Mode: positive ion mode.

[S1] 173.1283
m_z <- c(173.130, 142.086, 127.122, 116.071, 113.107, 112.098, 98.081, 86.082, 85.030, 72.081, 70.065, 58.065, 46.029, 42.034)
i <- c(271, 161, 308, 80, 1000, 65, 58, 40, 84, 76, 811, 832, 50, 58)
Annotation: Likely formula C8H16N2O2 ([M+H]+, ion C8H17N2O2+). (p = 0.99). Elutes at 9.9 min.
Annotated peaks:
  m/z 42.034 C2H4N+
  m/z 46.029 CH4NO+
  m/z 58.065 C3H8N+
  m/z 70.065 C4H8N+
  m/z 72.081 C4H10N+
  m/z 113.107 C6H13N2+
  m/z 116.071 C5H10NO2+
  m/z 127.122 C7H15N2+
  m/z 142.086 C7H12NO2+
  m/z 173.130 precursor
Chance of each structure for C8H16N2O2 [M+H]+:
  2-(1,4-dimethylpiperazin-2-yl)acetic acid, CN1CCN(C)C(CC(=O)O)C1, p=0.41
  none of these, p=0.59

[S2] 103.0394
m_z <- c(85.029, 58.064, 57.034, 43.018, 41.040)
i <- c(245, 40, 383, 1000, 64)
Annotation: Ion formula C4H7O3+; adduct and structure open. (p = 1.00). Elutes at 9.6 min.
Annotated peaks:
  m/z 43.018 C2H3O+
  m/z 57.034 C3H5O+
  m/z 85.029 C4H5O2+

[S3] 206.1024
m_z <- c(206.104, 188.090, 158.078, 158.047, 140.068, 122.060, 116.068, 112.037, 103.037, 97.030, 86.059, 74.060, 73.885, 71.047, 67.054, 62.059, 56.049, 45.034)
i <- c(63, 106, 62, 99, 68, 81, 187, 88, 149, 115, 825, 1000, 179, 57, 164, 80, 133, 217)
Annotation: Ion formula C8H16NO5+; adduct and structure open. (p = 0.99). Elutes at 11.1 min.
Annotated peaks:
  m/z 45.034 C2H5O+
  m/z 56.049 C3H6N+
  m/z 67.054 C5H7+
  m/z 74.060 C3H8NO+
  m/z 86.059 C4H8NO+
  m/z 122.060 C7H8NO+
  m/z 206.104 precursor

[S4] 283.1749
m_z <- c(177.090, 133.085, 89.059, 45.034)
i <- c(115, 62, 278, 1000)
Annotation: [M+H]+ of C12H26O7: Hexaethylene glycol, OCCOCCOCCOCCOCCOCCO, or an isomer much like it. Likely class: Organooxygen compounds. (p = 0.95). Elutes at 10.8 min.
Annotated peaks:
  m/z 45.034 C2H5O+
  m/z 89.059 C4H9O2+
Chance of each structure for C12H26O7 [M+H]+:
  Hexaethylene glycol, OCCOCCOCCOCCOCCOCCO, p=0.48
  none of these, p=0.52

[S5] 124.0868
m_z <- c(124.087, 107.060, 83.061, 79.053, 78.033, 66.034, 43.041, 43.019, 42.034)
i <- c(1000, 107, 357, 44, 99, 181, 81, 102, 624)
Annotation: Ion formula C6H10N3+; adduct and structure open. (p = 1.00). Elutes at 10.3 min.
Annotated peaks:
  m/z 42.034 C2H4N+
  m/z 66.034 C4H4N+
  m/z 78.033 C5H4N+
  m/z 83.061 C4H7N2+
  m/z 107.060 C6H7N2+
  m/z 124.087 precursor

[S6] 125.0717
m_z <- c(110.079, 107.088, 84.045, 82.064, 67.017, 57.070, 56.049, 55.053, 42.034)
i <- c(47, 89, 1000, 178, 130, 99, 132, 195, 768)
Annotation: Ion formula C6H9N2O+; adduct and structure open. (p = 0.91). Elutes at 11.2 min.
Annotated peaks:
  m/z 42.034 C2H4N+
  m/z 55.053 C4H7+
  m/z 56.049 C3H6N+
  m/z 57.070 C4H9+
  m/z 67.017 C4H3O+
  m/z 84.045 C4H6NO+

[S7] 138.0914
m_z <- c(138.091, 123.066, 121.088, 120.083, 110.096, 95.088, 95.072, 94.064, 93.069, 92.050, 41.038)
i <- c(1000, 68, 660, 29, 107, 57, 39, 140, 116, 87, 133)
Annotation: Likely formula C8H11NO ([M+H]+, ion C8H12NO+). (p = 0.72). Elutes at 10.0 min.
Annotated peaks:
  m/z 41.038 C3H5+
  m/z 92.050 C6H6N+
  m/z 94.064 C6H8N+
  m/z 110.096 C7H12N+
  m/z 121.088 C8H11N+•
  m/z 138.091 precursor
Chance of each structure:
  2,4,6-Trimethylpyridine 1-oxide, Cc1cc(C)[n+]([O-])c(C)c1 as [M+H]+, p=0.12
  1-hydroxy-2,4,5-trimethylpyridin-1-ium, Cc1cc(C)[n+](O)cc1C as [M]+, p=0.12
  1-hydroxy-2,3,6-trimethylpyridin-1-ium, Cc1ccc(C)[n+](O)c1C as [M]+, p=0.09
  1-hydroxy-2,3,4-trimethylpyridin-1-ium, Cc1cc[n+](O)c(C)c1C as [M]+, p=0.07
  2,3,5-trimethyl-1-oxidopyridin-1-ium, Cc1cc(C)c(C)[n+]([O-])c1 as [M+H]+, p=0.04
  none of these, p=0.56

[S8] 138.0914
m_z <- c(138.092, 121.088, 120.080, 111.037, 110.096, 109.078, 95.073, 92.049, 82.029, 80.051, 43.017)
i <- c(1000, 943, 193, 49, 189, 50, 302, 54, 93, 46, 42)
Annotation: Likely formula C8H11NO ([M+H]+, ion C8H12NO+). (p = 0.73). Elutes at 10.0 min.
Annotated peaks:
  m/z 43.017 C2H3O+
  m/z 82.029 C4H4NO+
  m/z 92.049 C6H6N+
  m/z 110.096 C7H12N+
  m/z 120.080 C8H10N+
  m/z 121.088 C8H11N+•
  m/z 138.092 precursor
Chance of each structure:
  2,4,6-Trimethylpyridine 1-oxide, Cc1cc(C)[n+]([O-])c(C)c1 as [M+H]+, p=0.13
  1-hydroxy-2,4,5-trimethylpyridin-1-ium, Cc1cc(C)[n+](O)cc1C as [M]+, p=0.13
  1-hydroxy-2,3,6-trimethylpyridin-1-ium, Cc1ccc(C)[n+](O)c1C as [M]+, p=0.09
  1-hydroxy-2,3,4-trimethylpyridin-1-ium, Cc1cc[n+](O)c(C)c1C as [M]+, p=0.07
  2,3,5-trimethyl-1-oxidopyridin-1-ium, Cc1cc(C)c(C)[n+]([O-])c1 as [M+H]+, p=0.04
  none of these, p=0.54

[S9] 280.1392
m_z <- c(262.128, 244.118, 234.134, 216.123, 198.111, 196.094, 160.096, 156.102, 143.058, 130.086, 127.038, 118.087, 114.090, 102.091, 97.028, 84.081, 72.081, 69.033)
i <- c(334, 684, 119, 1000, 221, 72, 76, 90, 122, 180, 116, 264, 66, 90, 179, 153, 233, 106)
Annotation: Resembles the [M+H]+ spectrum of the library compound (CC(C)(C)C(N)C(=O)OCC(=O)C(O)C(O)C(O)CO, m/z 294.1547); the precursor differs by -CH2. Likely C11H21NO7, observed as [M+H]+. The link is tentative. Elutes at 10.5 min.
Annotated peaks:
  m/z 72.081 C4H10N+
  m/z 84.081 C5H10N+
  m/z 97.028 C5H5O2+
  m/z 102.091 C5H12NO+
  m/z 114.090 C6H12NO+
  m/z 118.087 C5H12NO2+
  m/z 130.086 C6H12NO2+
  m/z 156.102 C8H14NO2+
  m/z 216.123 C10H18NO4+
  m/z 234.134 C10H20NO5+
  m/z 244.118 C11H18NO5+
  m/z 262.128 C11H20NO6+

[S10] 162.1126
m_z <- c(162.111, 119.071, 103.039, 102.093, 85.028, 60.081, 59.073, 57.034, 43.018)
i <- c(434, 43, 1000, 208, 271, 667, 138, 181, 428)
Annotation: Ion formula C7H16NO3+; adduct and structure open. Likely class: Organonitrogen compounds. (p = 1.00). Elutes at 10.0 min.
Annotated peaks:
  m/z 43.018 C2H3O+
  m/z 57.034 C3H5O+
  m/z 60.081 C3H10N+
  m/z 85.028 C4H5O2+
  m/z 103.039 C4H7O3+
  m/z 162.111 precursor

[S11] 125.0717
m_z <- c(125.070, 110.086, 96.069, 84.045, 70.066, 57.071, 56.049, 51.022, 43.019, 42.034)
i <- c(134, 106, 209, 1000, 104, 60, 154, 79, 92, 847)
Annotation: Ion formula C6H9N2O+; adduct and structure open. (p = 0.91). Elutes at 10.3 min.
Annotated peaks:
  m/z 42.034 C2H4N+
  m/z 43.019 C2H3O+
  m/z 56.049 C3H6N+
  m/z 57.071 C4H9+
  m/z 70.066 C4H8N+
  m/z 84.045 C4H6NO+
  m/z 125.070 precursor

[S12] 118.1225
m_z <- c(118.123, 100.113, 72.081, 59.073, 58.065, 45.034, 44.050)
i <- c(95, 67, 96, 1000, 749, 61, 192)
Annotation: Ion formula C6H16NO+; adduct and structure open. Likely class: Organonitrogen compounds. (p = 1.00). Elutes at 10.1 min.
Annotated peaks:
  m/z 44.050 C2H6N+
  m/z 45.034 C2H5O+
  m/z 58.065 C3H8N+
  m/z 72.081 C4H10N+
  m/z 100.113 C6H14N+
  m/z 118.123 precursor

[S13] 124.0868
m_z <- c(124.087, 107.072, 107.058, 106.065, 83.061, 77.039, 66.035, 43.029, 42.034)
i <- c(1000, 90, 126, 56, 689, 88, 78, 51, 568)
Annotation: Ion formula C6H10N3+; adduct and structure open. (p = 1.00). Elutes at 10.9 min.
Annotated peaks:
  m/z 42.034 C2H4N+
  m/z 83.061 C4H7N2+
  m/z 124.087 precursor

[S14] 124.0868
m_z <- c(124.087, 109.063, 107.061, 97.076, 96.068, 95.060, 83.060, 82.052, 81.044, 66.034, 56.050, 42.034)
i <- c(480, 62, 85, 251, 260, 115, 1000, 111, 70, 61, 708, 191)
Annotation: Ion formula C6H10N3+; adduct and structure open. May be an in-source fragment. (p = 1.00). Elutes at 12.1 min.
Annotated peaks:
  m/z 42.034 C2H4N+
  m/z 56.050 C3H6N+
  m/z 66.034 C4H4N+
  m/z 81.044 C4H5N2+
  m/z 83.060 C4H7N2+
  m/z 95.060 C5H7N2+
  m/z 97.076 C5H9N2+
  m/z 107.061 C6H7N2+
  m/z 124.087 precursor

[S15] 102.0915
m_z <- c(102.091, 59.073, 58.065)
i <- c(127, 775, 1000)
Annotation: Ion formula C5H12NO+; adduct and structure open. Likely class: Organonitrogen compounds. May be an in-source fragment. (p = 0.97). Elutes at 9.6 min.
Annotated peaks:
  m/z 58.065 C3H8N+
  m/z 102.091 precursor

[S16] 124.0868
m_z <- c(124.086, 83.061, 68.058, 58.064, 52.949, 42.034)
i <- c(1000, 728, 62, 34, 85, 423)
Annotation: Ion formula C6H10N3+; adduct and structure open. (p = 1.00). Elutes at 10.9 min.
Annotated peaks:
  m/z 42.034 C2H4N+
  m/z 58.064 C3H8N+
  m/z 83.061 C4H7N2+
  m/z 124.086 precursor

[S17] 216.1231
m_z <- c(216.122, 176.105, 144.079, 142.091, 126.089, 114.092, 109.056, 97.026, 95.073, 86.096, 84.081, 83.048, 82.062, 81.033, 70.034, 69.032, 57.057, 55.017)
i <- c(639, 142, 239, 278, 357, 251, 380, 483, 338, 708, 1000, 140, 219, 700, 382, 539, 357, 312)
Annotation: Ion formula C10H18NO4+; adduct and structure open. (p = 0.92). Elutes at 10.6 min.
Annotated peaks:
  m/z 55.017 C3H3O+
  m/z 81.033 C5H5O+
  m/z 84.081 C5H10N+
  m/z 86.096 C5H12N+
  m/z 216.122 precursor

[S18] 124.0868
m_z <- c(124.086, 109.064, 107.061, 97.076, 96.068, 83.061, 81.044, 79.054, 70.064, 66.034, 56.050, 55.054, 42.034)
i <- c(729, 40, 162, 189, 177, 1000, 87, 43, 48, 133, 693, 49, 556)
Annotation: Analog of 2,3,5-Trimethylpyrazine (Cc1cnc(C)c(C)n1); mass difference +0.9952, +N -CH. That gives C6H9N3 ([M+H]+). Treat the relationship as a lead only. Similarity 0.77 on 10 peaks. Elutes at 12.0 min.
Annotated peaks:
  m/z 42.034 C2H4N+
  m/z 55.054 C4H7+
  m/z 56.050 C3H6N+
  m/z 66.034 C4H4N+
  m/z 81.044 C4H5N2+
  m/z 83.061 C4H7N2+
  m/z 97.076 C5H9N2+
  m/z 107.061 C6H7N2+
  m/z 124.086 precursor

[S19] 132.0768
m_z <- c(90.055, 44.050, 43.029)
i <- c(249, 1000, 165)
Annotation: C4H9N3O2, seen as [M+H]+. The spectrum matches Creatine, CN(CC(=O)O)C(=N)N (MSI level 2). Belongs to Organic acids and derivatives > Carboxylic acids and derivatives. Elutes at 10.5 min.
Annotated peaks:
  m/z 44.050 C2H6N+
  m/z 90.055 C3H8NO2+

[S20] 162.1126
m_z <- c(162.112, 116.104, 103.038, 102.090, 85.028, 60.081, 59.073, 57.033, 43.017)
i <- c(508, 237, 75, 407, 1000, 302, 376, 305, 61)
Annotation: Ion formula C7H16NO3+; adduct and structure open. (p = 1.00). Elutes at 10.7 min.
Annotated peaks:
  m/z 43.017 C2H3O+
  m/z 57.033 C3H5O+
  m/z 60.081 C3H10N+
  m/z 85.028 C4H5O2+
  m/z 103.038 C4H7O3+
  m/z 162.112 precursor

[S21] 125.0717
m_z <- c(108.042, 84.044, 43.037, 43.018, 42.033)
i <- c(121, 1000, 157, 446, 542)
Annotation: Ion formula C6H9N2O+; adduct and structure open. (p = 0.91). Elutes at 11.7 min.
Annotated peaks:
  m/z 42.033 C2H4N+
  m/z 43.018 C2H3O+
  m/z 84.044 C4H6NO+

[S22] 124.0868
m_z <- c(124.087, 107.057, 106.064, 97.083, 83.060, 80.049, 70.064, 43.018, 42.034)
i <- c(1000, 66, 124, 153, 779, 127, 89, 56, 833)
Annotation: Ion formula C6H10N3+; adduct and structure open. (p = 1.00). Elutes at 9.8 min.
Annotated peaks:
  m/z 42.034 C2H4N+
  m/z 70.064 C4H8N+
  m/z 80.049 C5H6N+
  m/z 83.060 C4H7N2+
  m/z 124.087 precursor

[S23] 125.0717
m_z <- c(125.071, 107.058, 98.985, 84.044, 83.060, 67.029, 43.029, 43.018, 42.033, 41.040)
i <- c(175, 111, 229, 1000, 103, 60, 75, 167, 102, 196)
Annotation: Ion formula C6H9N2O+; adduct and structure open. (p = 0.91). Elutes at 11.8 min.
Annotated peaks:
  m/z 42.033 C2H4N+
  m/z 43.018 C2H3O+
  m/z 67.029 C3H3N2+
  m/z 83.060 C4H7N2+
  m/z 84.044 C4H6NO+
  m/z 125.071 precursor

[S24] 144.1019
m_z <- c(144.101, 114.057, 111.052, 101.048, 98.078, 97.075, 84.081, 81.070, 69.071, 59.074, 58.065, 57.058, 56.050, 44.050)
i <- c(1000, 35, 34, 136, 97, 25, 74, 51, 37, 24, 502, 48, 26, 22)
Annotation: Ion formula C7H14NO2+; adduct and structure open. (p = 0.98). Elutes at 9.8 min.
Annotated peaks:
  m/z 44.050 C2H6N+
  m/z 56.050 C3H6N+
  m/z 58.065 C3H8N+
  m/z 81.070 C6H9+
  m/z 84.081 C5H10N+
  m/z 144.101 precursor

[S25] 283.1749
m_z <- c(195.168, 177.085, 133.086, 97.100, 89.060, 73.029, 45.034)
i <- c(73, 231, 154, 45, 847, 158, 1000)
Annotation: [M+H]+ of C12H26O7: Hexaethylene glycol, OCCOCCOCCOCCOCCOCCO, or an isomer much like it. Likely class: Organooxygen compounds. (p = 0.94). Elutes at 10.2 min.
Annotated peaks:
  m/z 45.034 C2H5O+
  m/z 73.029 C3H5O2+
  m/z 89.060 C4H9O2+
  m/z 133.086 C6H13O3+
Chance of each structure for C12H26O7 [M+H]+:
  Hexaethylene glycol, OCCOCCOCCOCCOCCOCCO, p=0.47
  none of these, p=0.53

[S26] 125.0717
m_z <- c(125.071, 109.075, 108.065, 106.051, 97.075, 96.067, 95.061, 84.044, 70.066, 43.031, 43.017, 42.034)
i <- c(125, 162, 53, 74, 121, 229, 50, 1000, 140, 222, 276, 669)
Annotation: Ion formula C6H9N2O+; adduct and structure open. (p = 0.90). Elutes at 10.3 min.
Annotated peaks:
  m/z 42.034 C2H4N+
  m/z 43.017 C2H3O+
  m/z 70.066 C4H8N+
  m/z 84.044 C4H6NO+
  m/z 95.061 C5H7N2+
  m/z 125.071 precursor

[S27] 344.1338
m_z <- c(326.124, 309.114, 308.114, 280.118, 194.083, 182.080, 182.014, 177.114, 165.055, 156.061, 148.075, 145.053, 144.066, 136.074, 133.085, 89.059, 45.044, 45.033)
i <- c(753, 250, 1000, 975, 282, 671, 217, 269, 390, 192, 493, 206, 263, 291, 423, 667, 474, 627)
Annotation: Ion formula C15H22NO8+; adduct and structure open. (p = 0.92). Elutes at 11.1 min.
Annotated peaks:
  m/z 45.033 C2H5O+
  m/z 89.059 C4H9O2+
  m/z 133.085 C6H13O3+
  m/z 144.066 C6H10NO3+
  m/z 148.075 C9H10NO+
  m/z 165.055 C9H9O3+
  m/z 280.118 C14H18NO5+
  m/z 308.114 C15H18NO6+
  m/z 326.124 C15H20NO7+
Chance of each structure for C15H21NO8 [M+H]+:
  N-(1-deoxy-fructopyranos-1-yl)-tyrosine betaine, O=C(O)C(Cc1ccc(O)cc1)NCC1(O)OCC(O)C(O)C1O, p=0.08
  O=C(O)C(Cc1ccc(O)cc1)NCC(=O)C(O)C(O)C(O)CO, p=0.05
  none of these, p=0.87

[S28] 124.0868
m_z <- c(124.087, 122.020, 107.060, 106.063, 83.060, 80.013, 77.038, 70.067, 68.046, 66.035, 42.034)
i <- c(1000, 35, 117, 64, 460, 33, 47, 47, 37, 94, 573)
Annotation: Ion formula C6H10N3+; adduct and structure open. (p = 1.00). Elutes at 11.5 min.
Annotated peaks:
  m/z 42.034 C2H4N+
  m/z 83.060 C4H7N2+
  m/z 107.060 C6H7N2+
  m/z 124.087 precursor

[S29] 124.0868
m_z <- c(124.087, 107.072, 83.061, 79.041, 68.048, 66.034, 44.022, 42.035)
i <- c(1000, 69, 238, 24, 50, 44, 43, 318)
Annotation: Ion formula C6H10N3+; adduct and structure open. (p = 0.98). Elutes at 11.5 min.
Annotated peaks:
  m/z 42.035 C2H4N+
  m/z 66.034 C4H4N+
  m/z 83.061 C4H7N2+
  m/z 124.087 precursor

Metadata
Organism or sample type: Homo sapiens
Acquired on: 6545 Q-TOF LC/MS
Dose: 2 uL injection
Title: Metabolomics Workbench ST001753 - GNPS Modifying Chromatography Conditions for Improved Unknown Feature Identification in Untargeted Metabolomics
